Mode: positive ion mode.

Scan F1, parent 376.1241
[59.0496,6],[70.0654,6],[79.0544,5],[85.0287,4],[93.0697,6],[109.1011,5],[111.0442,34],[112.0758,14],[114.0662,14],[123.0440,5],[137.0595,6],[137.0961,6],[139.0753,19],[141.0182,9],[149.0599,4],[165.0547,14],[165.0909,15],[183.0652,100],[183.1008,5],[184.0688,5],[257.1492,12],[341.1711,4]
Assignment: C15H22NO10+; most likely C15H18O10 as [M+NH4]+. No structure assigned. Confidence 0.93. RT = 1.8 min.
Peaks:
  59.0496 C3H7O+
  79.0544 C6H7+
  85.0287 C4H5O2+
  93.0697 C7H9+
  109.1011 C8H13+
  111.0442 C6H7O2+
  123.0440 C7H7O2+
  137.0595 C8H9O2+
  137.0961 C9H13O+
  139.0753 C8H11O2+
  141.0182 C6H5O4+
  165.0547 C9H9O3+
  165.0909 C10H13O2+
  183.0652 C9H11O4+
  183.1008 C10H15O3+

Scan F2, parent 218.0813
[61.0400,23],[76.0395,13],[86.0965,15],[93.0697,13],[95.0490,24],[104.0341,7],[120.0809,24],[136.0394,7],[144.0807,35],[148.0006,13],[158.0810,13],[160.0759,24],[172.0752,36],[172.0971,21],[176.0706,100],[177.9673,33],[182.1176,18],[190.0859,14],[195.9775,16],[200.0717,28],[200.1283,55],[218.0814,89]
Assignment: Ion formula C12H12NO3+; adduct and structure open. Confidence 0.97. RT = 1.8 min.
Peaks:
  76.0395 C2H6NO2+
  93.0697 C7H9+
  95.0490 C6H7O+
  104.0341 C3H6NO3+
  120.0809 C8H10N+ loss of C4H2O3
  136.0394 C7H6NO2+ loss of C5H6O
  144.0807 C10H10N+ loss of C2H2O3
  160.0759 C10H10NO+ loss of C2H2O2
  172.0752 C11H10NO+ loss of CH2O2
  176.0706 C10H10NO2+ loss of C2H2O
  190.0859 C11H12NO2+ loss of CO
  218.0814 C12H12NO3+ (precursor)

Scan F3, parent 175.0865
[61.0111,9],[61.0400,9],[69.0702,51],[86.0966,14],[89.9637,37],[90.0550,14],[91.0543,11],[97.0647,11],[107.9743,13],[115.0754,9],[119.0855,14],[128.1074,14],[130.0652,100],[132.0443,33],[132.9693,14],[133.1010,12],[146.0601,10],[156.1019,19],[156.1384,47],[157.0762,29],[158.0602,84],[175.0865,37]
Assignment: Ion formula C10H11N2O+; adduct and structure open. May be an in-source fragment. Confidence 0.96. RT = 1.9 min.
Peaks:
  91.0543 C7H7+ loss of C3H4N2O
  97.0647 C6H9O+ loss of C4H2N2
  119.0855 C9H11+ loss of CN2O
  130.0652 C9H8N+ loss of CH3NO
  132.0443 C8H6NO+ loss of C2H5N
  146.0601 C9H8NO+ loss of CH3N
  157.0762 C10H9N2+ loss of H2O
  158.0602 C10H8NO+ loss of NH3
  175.0865 C10H11N2O+ (precursor)

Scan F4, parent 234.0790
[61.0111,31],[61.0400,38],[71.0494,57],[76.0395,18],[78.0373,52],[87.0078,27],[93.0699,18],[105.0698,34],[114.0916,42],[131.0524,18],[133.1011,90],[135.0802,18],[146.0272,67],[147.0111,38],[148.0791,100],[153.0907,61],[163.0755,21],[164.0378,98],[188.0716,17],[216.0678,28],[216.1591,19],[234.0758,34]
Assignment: C9H16NO4S+; most likely C9H15NO4S as [M+H]+. No structure assigned. Class: Fatty Acyls. Confidence 0.94. RT = 1.9 min.
Peaks:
  61.0111 C2H5S+
  71.0494 C4H7O+
  76.0395 C2H6NO2+
  78.0373 C2H8NS+
  87.0078 C3H3O3+
  93.0699 C7H9+
  105.0698 C8H9+
  114.0916 C6H12NO+
  131.0524 C6H11OS+
  135.0802 C9H11O+ loss of H5NO3S
  146.0272 C5H8NO2S+ loss of C4H8O2
  147.0111 C5H7O3S+ loss of C4H9NO
  148.0791 C6H14NOS+ loss of C3H2O3
  153.0907 C9H13O2+ loss of H3NO2S
  164.0378 C5H10NO3S+ loss of C4H6O
Chance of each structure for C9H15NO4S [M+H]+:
  CC(C)C(=O)NCCSC(=O)CC(=O)O: 0.26
  CCCC(=O)NCCSC(=O)CC(=O)O (in silico): 0.03
  something else: 0.71

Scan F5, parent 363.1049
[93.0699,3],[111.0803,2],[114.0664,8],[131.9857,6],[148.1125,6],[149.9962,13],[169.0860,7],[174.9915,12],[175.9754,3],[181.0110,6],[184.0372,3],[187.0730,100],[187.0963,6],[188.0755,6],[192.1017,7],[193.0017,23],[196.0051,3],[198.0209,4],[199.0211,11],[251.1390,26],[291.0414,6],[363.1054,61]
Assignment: C16H20NaO8+; most likely C16H20O8 as [M+Na]+. No structure assigned. Class: Organooxygen compounds. Confidence 0.96. RT = 2.1 min.
Peaks:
  169.0860 C9H13O3+
  181.0110 C6H6NaO5+
  187.0730 C10H12NaO2+
  187.0963 C9H15O4+
  199.0211 C6H8NaO6+
  363.1054 C16H20NaO8+ (precursor)
Chance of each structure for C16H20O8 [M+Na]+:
  O=CC(COC1OC(C(=O)O)C(O)C(O)C1O)Cc1ccccc1: 0.06
  CC(=O)CCc1ccc(OC2OC(C(=O)O)C(O)C(O)C2O)cc1 (in silico): 0.04
  CC1(COC2OC(C(=O)O)C(O)C(O)C2O)OC1c1ccccc1: 0.03
  something else: 0.87

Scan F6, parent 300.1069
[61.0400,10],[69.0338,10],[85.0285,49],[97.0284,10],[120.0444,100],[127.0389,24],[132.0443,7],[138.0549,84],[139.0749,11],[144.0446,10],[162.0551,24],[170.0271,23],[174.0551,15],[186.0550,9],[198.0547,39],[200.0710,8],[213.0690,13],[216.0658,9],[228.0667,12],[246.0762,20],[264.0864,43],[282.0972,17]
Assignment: C13H18NO7+; most likely C13H17NO7 as [M+H]+. No structure assigned. Confidence 0.97. RT = 1.8 min.
Peaks:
  69.0338 C4H5O+
  85.0285 C4H5O2+
  97.0284 C5H5O2+
  120.0444 C7H6NO+
  127.0389 C6H7O3+
  132.0443 C8H6NO+
  138.0549 C7H8NO2+
  139.0749 C8H11O2+
  144.0446 C9H6NO+
  162.0551 C9H8NO2+
  174.0551 C10H8NO2+
  186.0550 C11H8NO2+
  198.0547 C12H8NO2+
  200.0710 C12H10NO2+
  216.0658 C12H10NO3+ loss of CH8O4
  246.0762 C13H12NO4+ loss of 3 H2O
  264.0864 C13H14NO5+ loss of 2 H2O
  282.0972 C13H16NO6+ loss of H2O
Chance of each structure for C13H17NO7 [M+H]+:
  O=C(O)c1ccccc1NC1OC(CO)C(O)C(O)C1O: 0.36
  anthraniloyl-O-glucose, Nc1ccccc1C(=O)OC1OC(CO)C(O)C(O)C1O: 0.05
  something else: 0.59

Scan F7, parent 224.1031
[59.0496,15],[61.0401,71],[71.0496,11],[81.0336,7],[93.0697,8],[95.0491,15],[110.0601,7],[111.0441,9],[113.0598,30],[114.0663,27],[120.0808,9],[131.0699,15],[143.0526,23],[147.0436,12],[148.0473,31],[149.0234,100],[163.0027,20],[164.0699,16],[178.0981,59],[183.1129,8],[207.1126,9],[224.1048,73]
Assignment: No annotation. RT = 2.0 min

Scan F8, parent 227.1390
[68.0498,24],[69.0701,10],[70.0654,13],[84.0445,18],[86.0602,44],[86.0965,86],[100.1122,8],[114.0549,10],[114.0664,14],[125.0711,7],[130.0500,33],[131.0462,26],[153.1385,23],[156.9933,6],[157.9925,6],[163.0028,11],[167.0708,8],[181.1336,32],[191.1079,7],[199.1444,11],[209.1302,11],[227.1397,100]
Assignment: C11H19N2O3+; most likely C11H18N2O3 as [M+H]+. No structure assigned. Class: Carboxylic acids and derivatives. Confidence 0.98. RT = 1.8 min.
Peaks:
  68.0498 C4H6N+
  69.0701 C5H9+
  70.0654 C4H8N+
  84.0445 C4H6NO+
  86.0602 C4H8NO+
  86.0965 C5H12N+
  100.1122 C6H14N+
  114.0549 C5H8NO2+
  125.0711 C6H9N2O+
  130.0500 C5H8NO3+ loss of C6H11N
  153.1385 C9H17N2+ loss of C2H2O3
  167.0708 C9H11O3+ loss of C2H8N2
  181.1336 C10H17N2O+ loss of CH2O2
  199.1444 C10H19N2O2+ loss of CO
  227.1397 C11H19N2O3+ (precursor)
Chance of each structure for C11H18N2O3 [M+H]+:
  CC(C)CC1NC(=O)C2C(O)CCN2C1=O: 0.21
  CCC(C)C1NC(=O)C2C(O)CCN2C1=O: 0.15
  CCC(C)C1NC(=O)C2CCC(O)N2C1=O: 0.08
  CC(C)CC1N=C(O)C2CCC(O)N2C1=O: 0.05
  cyclo(L-Leu-L-4-Hyp), CC(C)CC1NC(=O)C2CC(O)CN2C1=O: 0.04
  something else: 0.47

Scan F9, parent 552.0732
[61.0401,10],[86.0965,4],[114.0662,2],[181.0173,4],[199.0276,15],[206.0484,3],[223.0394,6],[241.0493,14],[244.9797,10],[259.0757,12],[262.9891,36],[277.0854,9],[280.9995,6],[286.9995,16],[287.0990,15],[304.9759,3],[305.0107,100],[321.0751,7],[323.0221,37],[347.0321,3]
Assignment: No annotation. RT = 1.8 min

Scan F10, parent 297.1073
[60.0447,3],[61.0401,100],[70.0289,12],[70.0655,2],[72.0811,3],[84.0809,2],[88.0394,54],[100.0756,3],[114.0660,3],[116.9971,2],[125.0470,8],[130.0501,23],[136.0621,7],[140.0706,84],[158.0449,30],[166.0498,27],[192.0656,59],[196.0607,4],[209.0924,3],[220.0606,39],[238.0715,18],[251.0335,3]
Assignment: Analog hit: a known compound | CC(=O)NC(CC(=O)c1ccccc1N)C(=O)O | [M+H]+ | delta +46.0055 | +CH2O2. Likely C13H16N2O6, observed as [M+H]+. The link is tentative. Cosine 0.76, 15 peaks. RT = 2.0 min.
Peaks:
  60.0447 C2H6NO+
  70.0289 C3H4NO+
  88.0394 C3H6NO2+
  130.0501 C5H8NO3+
  140.0706 C7H10NO2+
  158.0449 C6H8NO4+
  166.0498 C8H8NO3+
  192.0656 C10H10NO3+
  196.0607 C9H10NO4+
  209.0924 C10H13N2O3+ loss of C3H4O3
  220.0606 C11H10NO4+ loss of C2H7NO2
  238.0715 C11H12NO5+ loss of C2H5NO

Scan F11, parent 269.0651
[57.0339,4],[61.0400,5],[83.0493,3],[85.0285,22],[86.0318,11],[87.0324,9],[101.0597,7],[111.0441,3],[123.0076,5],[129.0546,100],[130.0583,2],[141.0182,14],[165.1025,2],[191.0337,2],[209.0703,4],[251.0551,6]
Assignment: Ion formula C12H13O7+; adduct and structure open. Confidence 0.93. RT = 2.0 min.
Peaks:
  57.0339 C3H5O+
  85.0285 C4H5O2+
  101.0597 C5H9O2+
  129.0546 C6H9O3+
  141.0182 C6H5O4+
  251.0551 C12H11O6+ loss of H2O

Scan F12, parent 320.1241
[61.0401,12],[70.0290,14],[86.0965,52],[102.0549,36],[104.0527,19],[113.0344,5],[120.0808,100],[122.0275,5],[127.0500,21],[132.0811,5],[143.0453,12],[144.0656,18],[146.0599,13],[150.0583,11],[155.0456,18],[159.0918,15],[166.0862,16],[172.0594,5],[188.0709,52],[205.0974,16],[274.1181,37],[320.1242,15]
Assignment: C15H18N3O5+; most likely C15H17N3O5 as [M+H]+. No structure assigned. Confidence 0.86. RT = 1.8 min.
Peaks:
  70.0290 C3H4NO+
  86.0965 C5H12N+
  102.0549 C4H8NO2+
  113.0344 C4H5N2O2+
  120.0808 C8H10N+
  127.0500 C5H7N2O2+
  132.0811 C9H10N+
  143.0453 C5H7N2O3+
  144.0656 C6H10NO3+
  146.0599 C9H8NO+
  155.0456 C6H7N2O3+
  159.0918 C10H11N2+
  166.0862 C9H12NO2+
  172.0594 C7H10NO4+
  188.0709 C11H10NO2+
  205.0974 C11H13N2O2+
  274.1181 C14H16N3O3+ loss of CH2O2
  320.1242 C15H18N3O5+ (precursor)

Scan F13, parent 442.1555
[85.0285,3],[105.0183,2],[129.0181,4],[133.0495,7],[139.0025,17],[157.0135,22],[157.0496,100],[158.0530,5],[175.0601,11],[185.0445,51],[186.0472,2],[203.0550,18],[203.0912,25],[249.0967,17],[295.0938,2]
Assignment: C16H28NO13+; most likely C16H24O13 as [M+NH4]+. No structure assigned. Class: Carboxylic acids and derivatives. Confidence 1.00. RT = 2.1 min.
Peaks:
  129.0181 C5H5O4+
  133.0495 C5H9O4+
  157.0135 C6H5O5+
  157.0496 C7H9O4+
  175.0601 C7H11O5+
  185.0445 C8H9O5+
  203.0550 C8H11O6+
  203.0912 C9H15O5+
  249.0967 C10H17O7+

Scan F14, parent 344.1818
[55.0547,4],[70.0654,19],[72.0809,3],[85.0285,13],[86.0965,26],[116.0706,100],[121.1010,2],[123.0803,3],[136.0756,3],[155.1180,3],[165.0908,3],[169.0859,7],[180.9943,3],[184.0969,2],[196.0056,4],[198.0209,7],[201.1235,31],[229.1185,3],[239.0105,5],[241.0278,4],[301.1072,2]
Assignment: C15H26N3O6+; most likely C15H25N3O6 as [M+H]+. No structure assigned. Class: Carboxylic acids and derivatives. Confidence 0.99. RT = 1.9 min.
Peaks:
  55.0547 C4H7+
  70.0654 C4H8N+
  85.0285 C4H5O2+
  86.0965 C5H12N+
  116.0706 C5H10NO2+
  169.0859 C9H13O3+
  201.1235 C9H17N2O3+

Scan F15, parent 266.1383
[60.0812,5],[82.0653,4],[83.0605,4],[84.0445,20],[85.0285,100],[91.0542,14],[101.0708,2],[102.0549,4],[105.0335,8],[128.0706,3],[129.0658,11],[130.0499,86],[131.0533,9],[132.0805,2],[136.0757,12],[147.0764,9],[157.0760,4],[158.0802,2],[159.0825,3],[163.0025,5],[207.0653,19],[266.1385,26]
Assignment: Ion formula C14H20NO4+; adduct and structure open. Confidence 1.00. RT = 2.0 min.
Peaks:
  60.0812 C3H10N+
  84.0445 C4H6NO+
  85.0285 C4H5O2+
  91.0542 C7H7+
  105.0335 C7H5O+
  130.0499 C5H8NO3+
  136.0757 C8H10NO+
  207.0653 C11H11O4+ loss of C3H9N
  266.1385 C14H20NO4+ (precursor)

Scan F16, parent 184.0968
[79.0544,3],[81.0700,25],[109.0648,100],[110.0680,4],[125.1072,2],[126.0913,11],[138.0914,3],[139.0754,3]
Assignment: C9H14NO3+; most likely C9H13NO3 as [M+H]+. No structure assigned. Class: Carboxylic acids and derivatives. Confidence 0.71. RT = 2.2 min.
Peaks:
  81.0700 C6H9+
  109.0648 C7H9O+ loss of C2H5NO2
  126.0913 C7H12NO+ loss of C2H2O2

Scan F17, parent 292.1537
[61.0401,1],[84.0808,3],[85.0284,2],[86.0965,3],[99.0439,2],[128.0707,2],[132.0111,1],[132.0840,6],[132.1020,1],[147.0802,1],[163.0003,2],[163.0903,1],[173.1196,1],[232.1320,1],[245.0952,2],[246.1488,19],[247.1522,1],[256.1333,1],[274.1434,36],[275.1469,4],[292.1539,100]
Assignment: C16H22NO4+; most likely C16H21NO4 as [M+H]+. No structure assigned. Confidence 0.81. RT = 2.1 min.
Peaks:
  84.0808 C5H10N+
  85.0284 C4H5O2+
  86.0965 C5H12N+
  99.0439 C5H7O2+
  128.0707 C6H10NO2+
  246.1488 C15H20NO2+ loss of CH2O2
  274.1434 C16H20NO3+ loss of H2O
  292.1539 C16H22NO4+ (precursor)
Chance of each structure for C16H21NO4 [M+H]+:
  O=C1CC2CC3C(=O)C4(O)N5CCCC13C4(C2)C(O)CC5: 0.21
  O=C1C=C2C(O)(CCCN3CCC4=CCC(O)CC423)CO1: 0.04
  something else: 0.75

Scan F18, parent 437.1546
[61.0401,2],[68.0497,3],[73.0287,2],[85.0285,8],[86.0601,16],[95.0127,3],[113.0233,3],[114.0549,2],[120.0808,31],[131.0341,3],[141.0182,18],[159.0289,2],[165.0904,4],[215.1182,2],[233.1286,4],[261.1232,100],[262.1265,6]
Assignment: C20H25N2O9+; most likely C20H24N2O9 as [M+H]+. No structure assigned. Class: Organooxygen compounds. Confidence 1.00. RT = 2.1 min.
Peaks:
  85.0285 C4H5O2+
  86.0601 C4H8NO+
  120.0808 C8H10N+
  141.0182 C6H5O4+
  261.1232 C14H17N2O3+
Chance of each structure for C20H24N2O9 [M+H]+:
  O=C(O)C1OC(OC2CC3C(=O)NC(Cc4ccccc4)C(=O)N3C2)C(O)C(O)C1O (in silico): 0.19
  something else: 0.81

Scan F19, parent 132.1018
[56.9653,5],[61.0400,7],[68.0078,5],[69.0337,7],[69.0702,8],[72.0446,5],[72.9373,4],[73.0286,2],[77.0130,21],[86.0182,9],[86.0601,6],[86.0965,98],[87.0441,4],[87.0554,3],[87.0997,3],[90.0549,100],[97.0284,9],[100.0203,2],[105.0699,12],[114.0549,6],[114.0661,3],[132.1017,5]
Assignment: C6H14NO2+; most likely C6H13NO2 as [M+H]+. No structure assigned. Class: Carboxylic acids and derivatives. Confidence 0.91. RT = 2.1 min.
Peaks:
  69.0337 C4H5O+ loss of C2H9NO
  69.0702 C5H9+ loss of CH5NO2
  72.0446 C3H6NO+ loss of C3H8O
  86.0601 C4H8NO+ loss of C2H6O
  86.0965 C5H12N+ loss of CH2O2
  90.0549 C3H8NO2+ loss of C3H6
  132.1017 C6H14NO2+ (precursor)
Chance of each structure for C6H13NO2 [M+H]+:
  Leucine, CC(C)CC(N)C(=O)O: 0.26
  Isoleucine, CCC(C)C(N)C(=O)O: 0.06
  something else: 0.68

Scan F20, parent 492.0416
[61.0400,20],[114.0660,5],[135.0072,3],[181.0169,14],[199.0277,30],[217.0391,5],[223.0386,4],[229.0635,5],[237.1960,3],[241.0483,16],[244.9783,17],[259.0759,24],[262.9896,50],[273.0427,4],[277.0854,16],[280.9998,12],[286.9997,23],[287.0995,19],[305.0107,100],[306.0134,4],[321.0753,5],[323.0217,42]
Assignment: No annotation. RT = 1.7 min

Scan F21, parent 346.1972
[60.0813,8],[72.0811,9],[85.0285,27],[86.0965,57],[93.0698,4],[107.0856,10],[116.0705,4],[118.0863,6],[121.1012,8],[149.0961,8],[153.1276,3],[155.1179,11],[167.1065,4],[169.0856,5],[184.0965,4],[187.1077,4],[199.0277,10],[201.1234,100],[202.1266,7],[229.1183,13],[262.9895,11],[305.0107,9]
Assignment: C15H28N3O6+; most likely C15H27N3O6 as [M+H]+. No structure assigned. Confidence 0.93. RT = 2.1 min.
Peaks:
  60.0813 C3H10N+
  72.0811 C4H10N+
  85.0285 C4H5O2+
  86.0965 C5H12N+
  107.0856 C8H11+
  116.0705 C5H10NO2+
  118.0863 C5H12NO2+
  121.1012 C9H13+
  149.0961 C10H13O+
  155.1179 C8H15N2O+
  167.1065 C10H15O2+
  169.0856 C9H13O3+
  184.0965 C9H14NO3+
  201.1234 C9H17N2O3+
  229.1183 C10H17N2O4+
Chance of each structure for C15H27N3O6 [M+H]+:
  Leu-Asp-Val, CC(C)CC(N)C(=O)NC(CC(=O)O)C(=O)NC(C(=O)O)C(C)C: 0.14
  Asp-Leu-Val, CC(C)CC(NC(=O)C(N)CC(=O)O)C(=O)NC(C(=O)O)C(C)C: 0.13
  Asp-Ile-Val, CCC(C)C(NC(=O)C(N)CC(=O)O)C(=O)NC(C(=O)O)C(C)C: 0.08
  Ile-Asp-Val, CCC(C)C(N)C(=O)NC(CC(=O)O)C(=O)NC(C(=O)O)C(C)C: 0.05
  something else: 0.60

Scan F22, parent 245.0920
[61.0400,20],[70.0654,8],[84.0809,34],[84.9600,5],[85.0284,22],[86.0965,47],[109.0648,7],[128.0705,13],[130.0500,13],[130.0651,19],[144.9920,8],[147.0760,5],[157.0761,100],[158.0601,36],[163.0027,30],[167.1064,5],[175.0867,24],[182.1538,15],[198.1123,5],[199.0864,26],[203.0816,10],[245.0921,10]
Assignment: Ion formula C13H13N2O3+; adduct and structure open. Confidence 0.93. RT = 2.0 min.
Peaks:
  70.0654 C4H8N+
  85.0284 C4H5O2+
  109.0648 C7H9O+
  130.0500 C5H8NO3+
  130.0651 C9H8N+
  157.0761 C10H9N2+ loss of C3H4O3
  158.0601 C10H8NO+ loss of C3H5NO2
  175.0867 C10H11N2O+ loss of C3H2O2
  199.0864 C12H11N2O+ loss of CH2O2
  203.0816 C11H11N2O2+ loss of C2H2O
  245.0921 C13H13N2O3+ (precursor)

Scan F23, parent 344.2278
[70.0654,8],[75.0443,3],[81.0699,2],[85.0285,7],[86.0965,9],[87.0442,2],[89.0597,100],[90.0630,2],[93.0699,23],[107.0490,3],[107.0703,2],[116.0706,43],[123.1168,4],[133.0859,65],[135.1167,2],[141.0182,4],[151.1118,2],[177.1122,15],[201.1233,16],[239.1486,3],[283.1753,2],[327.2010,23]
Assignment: Ion formula C14H34NO8+; adduct and structure open. Class: Organooxygen compounds. Confidence 1.00. RT = 2.2 min.
Peaks:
  85.0285 C4H5O2+
  89.0597 C4H9O2+
  93.0699 C7H9+
  133.0859 C6H13O3+
  177.1122 C8H17O4+
  327.2010 C14H31O8+ loss of NH3

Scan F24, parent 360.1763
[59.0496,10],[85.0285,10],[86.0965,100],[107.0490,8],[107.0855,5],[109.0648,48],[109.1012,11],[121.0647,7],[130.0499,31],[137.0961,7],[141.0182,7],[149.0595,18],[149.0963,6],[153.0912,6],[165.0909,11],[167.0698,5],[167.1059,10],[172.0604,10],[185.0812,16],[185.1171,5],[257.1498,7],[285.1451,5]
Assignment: C15H26N3O7+; most likely C15H25N3O7 as [M+H]+. No structure assigned. Confidence 0.91. RT = 1.8 min.
Peaks:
  59.0496 C3H7O+
  85.0285 C4H5O2+
  86.0965 C5H12N+
  107.0490 C7H7O+
  107.0855 C8H11+
  109.0648 C7H9O+
  109.1012 C8H13+
  121.0647 C8H9O+
  130.0499 C5H8NO3+
  137.0961 C9H13O+
  141.0182 C6H5O4+
  149.0595 C9H9O2+
  149.0963 C10H13O+
  153.0912 C9H13O2+
  165.0909 C10H13O2+
  167.0698 C9H11O3+
  167.1059 C10H15O2+
  172.0604 C7H10NO4+
  185.0812 C9H13O4+
  185.1171 C10H17O3+
  257.1498 C12H21N2O4+
  285.1451 C13H21N2O5+ loss of C2H5NO2
Chance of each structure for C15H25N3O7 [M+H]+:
  CC(=O)NC(CCC(=O)NC(CC(C)C)C(=O)NCC(=O)O)C(=O)O (in silico): 0.12
  something else: 0.88

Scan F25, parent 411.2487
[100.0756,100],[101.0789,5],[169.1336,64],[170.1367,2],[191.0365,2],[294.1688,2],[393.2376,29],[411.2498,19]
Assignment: Best ion formula, uncertain: C21H35N2O6+. Confidence 0.53. RT = 2.0 min.
Peaks:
  100.0756 C5H10NO+
  169.1336 C9H17N2O+
  393.2376 C21H33N2O5+ loss of H2O
  411.2498 C21H35N2O6+ (precursor)

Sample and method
Organism or sample type: Homo sapiens
MS platform: Q Exactive
This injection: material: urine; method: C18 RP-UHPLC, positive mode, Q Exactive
Dataset: IIN - Seed Urine Data
Accession: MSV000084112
